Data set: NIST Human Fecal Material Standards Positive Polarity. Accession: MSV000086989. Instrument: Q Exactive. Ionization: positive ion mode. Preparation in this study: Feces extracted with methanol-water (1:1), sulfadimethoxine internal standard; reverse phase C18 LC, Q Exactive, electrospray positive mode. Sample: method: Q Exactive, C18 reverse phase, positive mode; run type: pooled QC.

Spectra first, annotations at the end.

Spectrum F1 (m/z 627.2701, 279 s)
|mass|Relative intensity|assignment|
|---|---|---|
|268.097|100|C16H14NO3+|
|269.101|18||
|286.108|24|C16H16NO4+|
|287.111|4||
|314.139|11|C18H20NO4+|
|315.143|2||
Spectrum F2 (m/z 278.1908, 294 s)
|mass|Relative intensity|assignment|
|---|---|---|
|58.066|3|C3H8N+|
|64.978|17||
|84.081|7|C5H10N+|
|90.977|8||
|91.054|29|C7H7+|
|105.070|30|C8H9+|
|106.073|2||
|117.070|21|C9H9+|
|118.073|2||
|124.087|7||
|141.070|2|C11H9+|
|149.024|7||
|155.086|6|C12H11+|
|156.012|5||
|160.162|2||
|178.078|3||
|179.086|3|C14H11+ (C6H13N lost)|
|191.086|11|C15H11+ (C5H13N lost)|
|192.090|2||
|204.044|11||
|205.102|3|C16H13+ (C4H11N lost)|
|213.114|2||
|218.109|6|C17H14+•|
|219.057|3||
|219.127|2||
|233.133|36|C18H17+ (C2H7N lost)|
|234.136|11||
|278.191|100|C20H24N+ precursor|
Spectrum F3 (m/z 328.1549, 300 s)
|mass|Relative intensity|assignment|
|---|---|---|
|124.087|2||
|207.125|2||
|264.873|3||
|268.097|100|C16H14NO3+ (C3H8O lost)|
|269.101|21||
|286.108|22|C16H16NO4+ (C3H6 lost)|
|287.111|6||
Spectrum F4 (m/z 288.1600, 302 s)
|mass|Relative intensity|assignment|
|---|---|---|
|90.977|59||
|96.003|5||
|148.961|6||
|185.888|7||
|189.000|6||
|214.087|40|C13H12NO2+ (C4H10O lost)|
|220.935|21||
|242.118|76|C15H16NO2+ (C2H6O lost)|
|243.122|10||
|260.127|10||
|288.160|100|C17H22NO3+ precursor|
Spectrum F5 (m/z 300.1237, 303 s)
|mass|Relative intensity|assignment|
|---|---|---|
|57.071|5|C4H9+|
|71.921|4||
|81.070|4|C6H9+|
|89.060|10||
|109.102|5|C8H13+|
|133.087|8||
|221.092|4||
|223.966|5||
|268.097|100|C16H14NO3+ (CH4O lost)|
|269.101|21||
|282.279|9||
|283.175|5||
|286.107|21|C16H16NO4+ (CH2 lost)|
|287.111|5||

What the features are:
F1 (627.2701): The ion is C36H39N2O8+. Likely class: Coumarins and derivatives. (p = 0.99).
Candidates for C18H19NO4 [2M+H]+, with the chance of each: Coumarin 314, CCOC(=O)c1cc2cc3c4c(c2oc1=O)CCCN4CCC3 (30%) | not listed (70%)
F2 (278.1908): The ion is C20H24N+. Likely class: Dibenzocycloheptenes. (p = 1.00)
F3 (328.1549): Ion C19H22NO4+, likely [M+H]+ of C19H21NO4; structure open.
Candidates for C19H21NO4 [M+H]+, with the chance of each: CC(C)OC(=O)c1cc2cc3c4c(c2oc1=O)CCCN4CCC3 (46%) | CCCOC(=O)c1cc2cc3c4c(c2oc1=O)CCCN4CCC3 (in silico) (3%) | not listed (51%)
F4 (288.1600): The ion is C17H22NO3+.
F5 (300.1237): Ion C17H18NO4+, likely [M+H]+ of C17H17NO4; structure open.
Candidates for C17H17NO4 [M+H]+, with the chance of each: COC(=O)c1cc2cc3c4c(c2oc1=O)CCCN4CCC3 (in silico) (20%) | not listed (80%)
